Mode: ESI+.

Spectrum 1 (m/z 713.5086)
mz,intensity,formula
84.0446,15,C4H6NO+
86.0967,100,C5H12N+
87.9179,2,
91.8878,3,
99.0400,2,
102.0551,28,C4H8NO2+
185.1640,3,
199.1808,45,C11H23N2O+
227.1761,46,C12H23N2O2+
231.1715,12,C11H23N2O3+
240.2325,14,C15H30NO+
342.2645,6,C19H36NO4+
344.2550,11,C17H34N3O4+
370.2602,41,C20H36NO5+
483.3440,8,C26H47N2O6+
495.5206,3,
642.2092,3,
687.5338,3,
-> Ion C37H69N4O9+, likely [M+H]+ of C37H68N4O9; structure open. Estimated probability 0.99. Elutes at 10.6 min.
Chance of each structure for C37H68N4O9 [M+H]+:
Gageotetrin C, CCC(C)CC(C)CCCCC(O)CC(=O)NC(CCC(=O)O)C(=O)NC(CC(C)C)C(=O)NC(CC(C)C)C(=O)NC(CC(C)C)C(=O)O: 6%
CCC(C)CC(C)CCCCCC(O)CC(=O)NC(CCC(=O)O)C(=O)NC(CC(C)C)C(=O)NC(CC(C)C)C(=O)NC(C(=O)O)C(C)C (in silico): 4%
CCC(C)CCCCCCCCC(O)CC(=O)NC(CCC(=O)O)C(=O)NC(CC(C)C)C(=O)NC(CC(C)C)C(=O)NC(C(=O)O)C(C)C (in silico): 3%
not listed: 87%

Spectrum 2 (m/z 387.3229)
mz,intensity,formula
70.0656,26,C4H8N+
84.0810,8,
115.0869,100,C5H11N2O+
116.0709,12,C5H10NO2+
133.0972,3,C5H13N2O2+
141.0664,2,
333.2905,3,
351.3015,8,C21H39N2O2+ (loss of 2 H2O)
369.3127,10,C21H41N2O3+ (loss of H2O)
370.2975,3,
387.3236,9,C21H43N2O4+ precursor
-> Tentative: 3-hydroxyhexadecanoyl ornithine (C21H42N2O4, [M+H]+), CCCCCCCCCCCCCC(O)CC(=O)NC(CCCN)C(=O)O, or a close isomer. Alternative with the same formula: (3-hydroxypentadecanoyl)lysine. Elutes at 7.9 min.

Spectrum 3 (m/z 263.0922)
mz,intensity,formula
55.0548,7,C4H7+
57.0705,41,C4H9+
149.0237,100,C8H5O3+ (loss of C6H10O2)
207.0290,20,C10H7O5+ (loss of C4H8)
263.0913,8,C14H15O5+ precursor
-> Ion formula C14H15O5+; adduct and structure open. Estimated probability 0.95. Elutes at 10.4 min.

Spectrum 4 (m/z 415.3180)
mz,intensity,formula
55.0548,6,C4H7+
72.0812,100,C4H10N+
83.0858,7,C6H11+
86.0967,44,C5H12N+
95.0859,7,C7H11+
109.1014,4,C8H13+
118.0864,75,C5H12NO2+
119.0857,6,C9H11+
129.1024,33,C6H13N2O+
132.1021,31,C6H14NO2+
143.1180,10,C7H15N2O+
175.1079,21,C7H15N2O3+
189.1239,11,C8H17N2O3+
209.1907,9,C14H25O+
223.2055,6,C15H27O+ (loss of C7H16N2O4)
238.2168,4,C15H28NO+ (loss of C7H15NO4)
252.2329,18,C16H30NO+ (loss of C6H13NO4)
256.2271,8,C15H30NO2+ (loss of C7H13NO3)
270.2429,28,C16H32NO2+ (loss of C6H11NO3)
280.2270,4,C17H30NO2+ (loss of C5H13NO3)
284.2225,11,C16H30NO3+ (loss of C6H13NO2)
298.2387,43,C17H32NO3+ (loss of C5H11NO2)
-> Ion C22H43N2O5+, likely [M+H]+ of C22H42N2O5; structure open. Likely class: Carboxylic acids and derivatives. Estimated probability 0.98. Elutes at 10.0 min.
Chance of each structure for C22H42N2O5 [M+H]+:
CCCCCCCCCCCC(O)CC(=O)NC(C)C(=O)NC(C(=O)O)C(C)C (in silico): 18%
not listed: 82%

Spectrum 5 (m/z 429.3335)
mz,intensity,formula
69.0703,2,
81.0701,3,
83.0859,2,
86.0967,100,C5H12N+
109.1016,4,
132.1022,87,C6H14NO2+
135.1169,2,
143.1182,21,C7H15N2O+
189.1236,17,C8H17N2O3+
205.1953,3,
223.2065,3,
252.2326,17,C16H30NO+ (loss of C7H15NO4)
270.2430,23,C16H32NO2+ (loss of C7H13NO3)
298.2384,36,C17H32NO3+ (loss of C6H13NO2)
-> Ion C23H45N2O5+, likely [M+H]+ of C23H44N2O5; structure open. Likely class: Carboxylic acids and derivatives. Estimated probability 0.99. Elutes at 10.3 min.

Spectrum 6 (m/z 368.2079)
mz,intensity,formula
50.9423,5,
51.9614,5,
53.9222,6,
141.1068,6,
145.1625,7,
149.0237,100,C8H5O3+
207.0305,15,
249.0770,9,
327.0795,45,
-> Ion C19H30NO6+, likely [M+NH4]+ of C19H26O6; structure open. Estimated probability 0.98. Elutes at 9.9 min.

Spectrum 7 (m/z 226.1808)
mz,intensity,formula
81.0702,22,C6H9+ (loss of C7H15NO2)
83.0858,22,C6H11+ (loss of C7H13NO2)
93.0701,11,C7H9+ (loss of C6H15NO2)
95.0857,22,C7H11+ (loss of C6H13NO2)
97.1015,16,C7H13+ (loss of C6H11NO2)
107.0860,16,C8H11+ (loss of C5H13NO2)
114.9565,21,
115.9643,14,
117.9799,19,
121.1014,15,C9H13+ (loss of C4H11NO2)
143.9595,21,
143.9972,11,
161.9460,22,
161.9702,40,
162.0074,12,
163.1483,28,C12H19+ (loss of CH5NO2)
173.1328,11,C13H17+ (loss of 2 H2O + NH3)
180.1749,72,C12H22N+ (loss of CH2O2)
181.1586,12,C12H21O+ (loss of CH3NO)
198.1854,12,C12H24NO+ (loss of CO)
208.1700,30,C13H22NO+ (loss of H2O)
226.1806,100,C13H24NO2+ precursor
-> Ion formula C13H24NO2+; adduct and structure open. Estimated probability 0.99. Elutes at 6.5 min.

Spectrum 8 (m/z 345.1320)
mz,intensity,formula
95.0162,3,
105.0009,3,
149.0234,23,C8H5O3+ (loss of C9H17NaO3)
154.9249,3,
208.8832,5,
245.0789,4,C12H14NaO4+ (loss of C5H8O2)
303.0489,4,
303.0847,91,C14H16NaO6+ (loss of C3H6)
345.1315,100,C17H22NaO6+ precursor
-> Ion C17H22NaO6+, likely [M+Na]+ of C17H22O6; structure open. Likely class: Benzene and substituted derivatives. Estimated probability 0.96. Elutes at 10.0 min.

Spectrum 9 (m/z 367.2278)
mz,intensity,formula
67.0548,15,C5H7+
79.0546,29,C6H7+
81.0702,21,C6H9+
91.0546,54,C7H7+
93.0700,23,C7H9+
95.0857,22,C7H11+
103.0543,41,C8H7+
105.0704,16,C8H9+
117.0701,20,C9H9+
119.0494,74,C8H7O+
119.0858,16,C9H11+
121.0652,17,C8H9O+
123.0444,24,C7H7O2+
129.0701,17,C10H9+
131.0860,17,C10H11+
137.0603,20,C8H9O2+
145.1018,31,C11H13+
147.0443,46,C9H7O2+
169.1011,14,C13H13+ (loss of C11H18O3)
297.1490,26,C19H21O3+ (loss of C5H10)
349.2175,16,C24H29O2+ (loss of H2O)
367.2276,100,C24H31O3+ precursor
-> Ion formula C24H31O3+; adduct and structure open. Estimated probability 0.99. Elutes at 10.1 min.

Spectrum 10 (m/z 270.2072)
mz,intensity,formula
57.0340,2,
69.0704,6,C5H9+
79.0547,2,
81.0703,18,C6H9+ (loss of C9H19NO3)
83.0859,4,
93.0703,6,C7H9+ (loss of C8H19NO3)
95.0856,4,C7H11+ (loss of C8H17NO3)
97.0646,3,
121.1014,11,C9H13+ (loss of C6H15NO3)
132.1019,6,C6H14NO2+ (loss of C9H14O)
138.1278,27,C9H16N+ (loss of C6H12O3)
139.1118,9,C9H15O+ (loss of C6H13NO2)
140.1074,13,C8H14NO+ (loss of C7H14O2)
156.1387,100,C9H18NO+ (loss of C6H10O2)
182.1189,2,
234.8820,2,
249.7940,2,
252.1966,22,C15H26NO2+ (loss of H2O)
270.2073,53,C15H28NO3+ precursor
-> Ion C15H28NO3+, likely [M+H]+ of C15H27NO3; structure open. Estimated probability 0.86. Elutes at 5.9 min.

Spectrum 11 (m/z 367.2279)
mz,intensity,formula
67.0547,59,C5H7+
79.0546,73,C6H7+
81.0702,72,C6H9+
91.0545,72,C7H7+
93.0702,65,C7H9+
95.0858,59,C7H11+
105.0702,98,C8H9+
117.0700,63,C9H9+
129.0702,56,C10H9+
131.0858,100,C10H11+
133.0652,46,C9H9O+
141.0703,42,C11H9+
143.0855,40,C11H11+
145.1016,55,C11H13+
155.0859,54,C12H11+
157.1018,42,C12H13+
167.0857,45,C13H11+
169.1017,62,C13H13+ (loss of C11H18O3)
173.1332,43,C13H17+ (loss of C11H14O3)
181.1017,47,C14H13+ (loss of C10H18O3)
349.2175,73,C24H29O2+ (loss of H2O)
367.2276,78,C24H31O3+ precursor
-> Ion formula C24H31O3+; adduct and structure open. Estimated probability 1.00. Elutes at 8.3 min.

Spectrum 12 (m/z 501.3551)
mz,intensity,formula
56.0500,2,
84.0447,53,C4H6NO+
86.0969,9,C5H12N+
102.0552,100,C4H8NO2+
109.1014,2,
130.0503,8,C5H8NO3+
132.1022,9,C6H14NO2+
135.1170,3,
144.0658,3,
149.1329,2,
197.1295,3,
205.1958,5,C15H25+
223.2061,6,C15H27O+
240.2329,36,C15H30NO+
243.1347,3,
258.2431,3,
342.2646,14,C19H36NO4+ (loss of C7H13NO3)
352.2487,2,
370.2601,16,C20H36NO5+ (loss of C6H13NO2)
-> Ion C26H49N2O7+, likely [M+H]+ of C26H48N2O7; structure open. Estimated probability 1.00. Elutes at 10.2 min.

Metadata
Source given for the study: AH 48
Mass spectrometer: Q Exactive
Study design: Student samples of strain AH48 were grown under different culturing conditions in a Tiny Earth class project and run on a Q Exactive.
Dataset: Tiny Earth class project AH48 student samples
Tags: Tiny Earth, AH 48, student experiment
Accession: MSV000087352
